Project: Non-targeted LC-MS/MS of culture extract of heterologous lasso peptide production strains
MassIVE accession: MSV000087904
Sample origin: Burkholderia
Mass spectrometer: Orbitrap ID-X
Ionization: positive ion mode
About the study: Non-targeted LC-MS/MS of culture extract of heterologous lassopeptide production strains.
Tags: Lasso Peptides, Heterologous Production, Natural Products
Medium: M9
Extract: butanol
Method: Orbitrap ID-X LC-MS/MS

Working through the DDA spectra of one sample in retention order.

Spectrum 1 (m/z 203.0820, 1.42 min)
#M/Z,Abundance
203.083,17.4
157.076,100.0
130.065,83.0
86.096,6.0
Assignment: Composition C11H11N2O2+; not identified further.
Fragment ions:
  130.065 = C9H8N+ (C2H3NO2 lost)
  157.076 = C10H9N2+ (CH2O2 lost)
  203.083 = precursor

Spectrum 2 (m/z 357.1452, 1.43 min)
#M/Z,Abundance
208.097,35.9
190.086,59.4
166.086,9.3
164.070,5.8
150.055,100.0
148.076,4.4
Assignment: Likely formula C19H20N2O5 ([M+H]+, ion C19H21N2O5+).
Fragment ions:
  148.076 = C9H10NO+
  150.055 = C8H8NO2+
  164.070 = C9H10NO2+
  166.086 = C9H12NO2+
  190.086 = C11H12NO2+
  208.097 = C11H14NO3+
Candidates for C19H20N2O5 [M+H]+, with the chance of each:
  Cc1ncc2c(c1O)C(CC(=O)CC1OCc3cnc(C)c(O)c31)OC2 12%
  not listed 88%

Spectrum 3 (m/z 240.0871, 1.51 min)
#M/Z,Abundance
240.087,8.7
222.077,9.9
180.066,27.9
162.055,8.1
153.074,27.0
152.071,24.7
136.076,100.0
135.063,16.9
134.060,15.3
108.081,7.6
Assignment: Composition C11H14NO5+; not identified further.
Fragment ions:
  108.081 = C7H10N+
  134.060 = C8H8NO+
  136.076 = C8H10NO+
  152.071 = C8H10NO2+ (C3H4O3 lost)
  162.055 = C9H8NO2+ (C2H6O3 lost)
  180.066 = C9H10NO3+ (C2H4O2 lost)
  222.077 = C11H12NO4+ (H2O lost)
  240.087 = precursor

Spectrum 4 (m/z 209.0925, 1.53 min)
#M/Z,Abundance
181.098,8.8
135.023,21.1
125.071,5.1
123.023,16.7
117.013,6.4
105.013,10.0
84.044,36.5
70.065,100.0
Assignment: Composition C10H13N2O3+; not identified further.
Fragment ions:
  70.065 = C4H8N+
  84.044 = C4H6NO+
  125.071 = C6H9N2O+ (C4H4O2 lost)
  181.098 = C9H13N2O2+ (CO lost)
Candidates, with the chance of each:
  1,7-diazatricyclo[7.3.0.03,7]dodecane-2,6,8-trione, O=C1C2CCC(=O)N2C(=O)C2CCCN12 as [M+H]+ 21%
  Cyclo(Pro-Glu), O=C(O)CCC1NC(=O)C2CCCN2C1=O as [M+H-H2O]+ 10%
  PyroGlu-Pro, O=C1CCC(C(=O)N2CCCC2C(=O)O)N1 as [M+H-H2O]+ 6%
  not listed 63%

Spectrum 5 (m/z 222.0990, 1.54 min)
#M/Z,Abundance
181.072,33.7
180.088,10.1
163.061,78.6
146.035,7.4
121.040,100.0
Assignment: Composition C9H12N5O2+; not identified further.
Fragment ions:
  121.040 = C6H5N2O+
  146.035 = C7H4N3O+ (C2H8N2O lost)
  163.061 = C7H7N4O+ (C2H5NO lost)
  180.088 = C7H10N5O+ (C2H2O lost)
  181.072 = C7H9N4O2+ (C2H3N lost)

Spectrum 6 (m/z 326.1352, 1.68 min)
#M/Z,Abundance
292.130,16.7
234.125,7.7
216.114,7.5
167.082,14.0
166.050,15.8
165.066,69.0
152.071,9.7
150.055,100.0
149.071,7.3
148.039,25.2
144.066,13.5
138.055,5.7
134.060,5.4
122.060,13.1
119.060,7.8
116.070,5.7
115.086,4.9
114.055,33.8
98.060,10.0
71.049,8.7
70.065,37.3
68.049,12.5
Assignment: Likely formula C14H19N3O6 ([M+H]+, ion C14H20N3O6+).
Fragment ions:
  68.049 = C4H6N+
  70.065 = C4H8N+
  71.049 = C4H7O+
  98.060 = C5H8NO+
  114.055 = C5H8NO2+
  115.086 = C5H11N2O+
  116.070 = C5H10NO2+
  119.060 = C7H7N2+
  122.060 = C7H8NO+
  134.060 = C8H8NO+
  138.055 = C7H8NO2+
  144.066 = C6H10NO3+
  148.039 = C8H6NO2+
  149.071 = C8H9N2O+
  150.055 = C8H8NO2+
  152.071 = C8H10NO2+
  165.066 = C8H9N2O2+
  166.050 = C8H8NO3+
  167.082 = C8H11N2O2+
  216.114 = C12H14N3O+
  234.125 = C12H16N3O2+ (C2H4O4 lost)

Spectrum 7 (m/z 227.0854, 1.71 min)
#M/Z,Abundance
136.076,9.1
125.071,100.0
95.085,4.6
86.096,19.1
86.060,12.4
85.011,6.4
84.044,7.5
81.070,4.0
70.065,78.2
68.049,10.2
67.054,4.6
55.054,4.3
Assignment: Composition C10H15N2O2S+; not identified further. This ion alone may not settle the call.
Fragment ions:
  55.054 = C4H7+
  67.054 = C5H7+
  68.049 = C4H6N+
  70.065 = C4H8N+
  81.070 = C6H9+
  84.044 = C4H6NO+
  85.011 = C4H5S+
  86.060 = C4H8NO+
  86.096 = C5H12N+
  95.085 = C7H11+
  125.071 = C6H9N2O+
  136.076 = C8H10NO+ (C2H5NOS lost)

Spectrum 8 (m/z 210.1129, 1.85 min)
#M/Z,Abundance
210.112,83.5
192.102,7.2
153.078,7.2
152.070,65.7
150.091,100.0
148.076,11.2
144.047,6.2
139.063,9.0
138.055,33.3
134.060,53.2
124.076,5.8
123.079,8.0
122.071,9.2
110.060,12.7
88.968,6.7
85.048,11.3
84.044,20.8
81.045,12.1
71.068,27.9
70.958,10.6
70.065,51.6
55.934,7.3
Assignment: Likely formula C11H15NO3 ([M+H]+, ion C11H16NO3+).
Fragment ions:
  70.065 = C4H8N+
  84.044 = C4H6NO+
  110.060 = C6H8NO+
  124.076 = C7H10NO+ (C4H6O2 lost)
  134.060 = C8H8NO+ (C3H8O2 lost)
  138.055 = C7H8NO2+ (C4H8O lost)
  148.076 = C9H10NO+ (C2H6O2 lost)
  150.091 = C9H12NO+ (C2H4O2 lost)
  152.070 = C8H10NO2+ (C3H6O lost)
  192.102 = C11H14NO2+ (H2O lost)
  210.112 = precursor

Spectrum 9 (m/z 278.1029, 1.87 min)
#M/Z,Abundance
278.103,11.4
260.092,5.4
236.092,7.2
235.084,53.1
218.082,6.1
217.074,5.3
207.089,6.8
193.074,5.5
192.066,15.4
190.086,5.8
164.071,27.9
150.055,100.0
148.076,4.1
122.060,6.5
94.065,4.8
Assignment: Likely formula C14H15NO5 ([M+H]+, ion C14H16NO5+).
Fragment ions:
  94.065 = C6H8N+
  122.060 = C7H8NO+
  148.076 = C9H10NO+
  150.055 = C8H8NO2+
  164.071 = C9H10NO2+
  190.086 = C11H12NO2+ (C3H4O3 lost)
  192.066 = C10H10NO3+ (C4H6O2 lost)
  218.082 = C12H12NO3+ (C2H4O2 lost)
  235.084 = C12H13NO4+•
  236.092 = C12H14NO4+ (C2H2O lost)
  260.092 = C14H14NO4+ (H2O lost)
  278.103 = precursor

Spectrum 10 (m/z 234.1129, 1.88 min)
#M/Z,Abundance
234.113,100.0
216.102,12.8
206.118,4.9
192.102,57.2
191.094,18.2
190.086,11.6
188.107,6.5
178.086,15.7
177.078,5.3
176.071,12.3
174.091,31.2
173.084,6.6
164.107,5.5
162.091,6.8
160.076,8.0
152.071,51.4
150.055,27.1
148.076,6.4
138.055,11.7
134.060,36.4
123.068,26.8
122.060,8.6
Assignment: Composition C13H16NO3+; not identified further.
Fragment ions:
  122.060 = C7H8NO+
  123.068 = C7H9NO+•
  134.060 = C8H8NO+
  138.055 = C7H8NO2+ (C6H8O lost)
  148.076 = C9H10NO+ (C4H6O2 lost)
  150.055 = C8H8NO2+ (C5H8O lost)
  152.071 = C8H10NO2+ (C5H6O lost)
  160.076 = C10H10NO+ (C3H6O2 lost)
  162.091 = C10H12NO+ (C3H4O2 lost)
  164.107 = C10H14NO+ (C3H2O2 lost)
  173.084 = C11H11NO+•
  174.091 = C11H12NO+ (C2H4O2 lost)
  176.071 = C10H10NO2+ (C3H6O lost)
  178.086 = C10H12NO2+ (C3H4O lost)
  188.107 = C12H14NO+ (CH2O2 lost)
  190.086 = C11H12NO2+ (C2H4O lost)
  191.094 = C11H13NO2+•
  192.102 = C11H14NO2+ (C2H2O lost)
  206.118 = C12H16NO2+ (CO lost)
  216.102 = C13H14NO2+ (H2O lost)
  234.113 = precursor

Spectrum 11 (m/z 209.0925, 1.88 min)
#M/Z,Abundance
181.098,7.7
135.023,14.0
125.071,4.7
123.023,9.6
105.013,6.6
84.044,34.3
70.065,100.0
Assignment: Composition C10H13N2O3+; not identified further.
Fragment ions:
  70.065 = C4H8N+
  84.044 = C4H6NO+
  125.071 = C6H9N2O+ (C4H4O2 lost)
  181.098 = C9H13N2O2+ (CO lost)
Candidates, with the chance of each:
  1,7-diazatricyclo[7.3.0.03,7]dodecane-2,6,8-trione, O=C1C2CCC(=O)N2C(=O)C2CCCN12 as [M+H]+ 21%
  Cyclo(Pro-Glu), O=C(O)CCC1NC(=O)C2CCCN2C1=O as [M+H-H2O]+ 10%
  PyroGlu-Pro, O=C1CCC(C(=O)N2CCCC2C(=O)O)N1 as [M+H-H2O]+ 6%
  not listed 63%

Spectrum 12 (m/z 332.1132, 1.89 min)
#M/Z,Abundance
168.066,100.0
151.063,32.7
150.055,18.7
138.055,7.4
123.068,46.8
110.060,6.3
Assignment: Likely formula C17H17NO6 ([M+H]+, ion C17H18NO6+).
Fragment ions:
  110.060 = C6H8NO+
  123.068 = C7H9NO+•
  138.055 = C7H8NO2+
  150.055 = C8H8NO2+
  151.063 = C8H9NO2+•
  168.066 = C8H10NO3+
Candidates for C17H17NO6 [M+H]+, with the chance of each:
  COc1ccc(N2CC34C=CC(O3)C(C(=O)O)C4C2=O)c(OC)c1 8%
  CCOc1ncccc1C(=O)OCc1ccc(C(=O)OC)cc1O (in silico) 4%
  not listed 88%
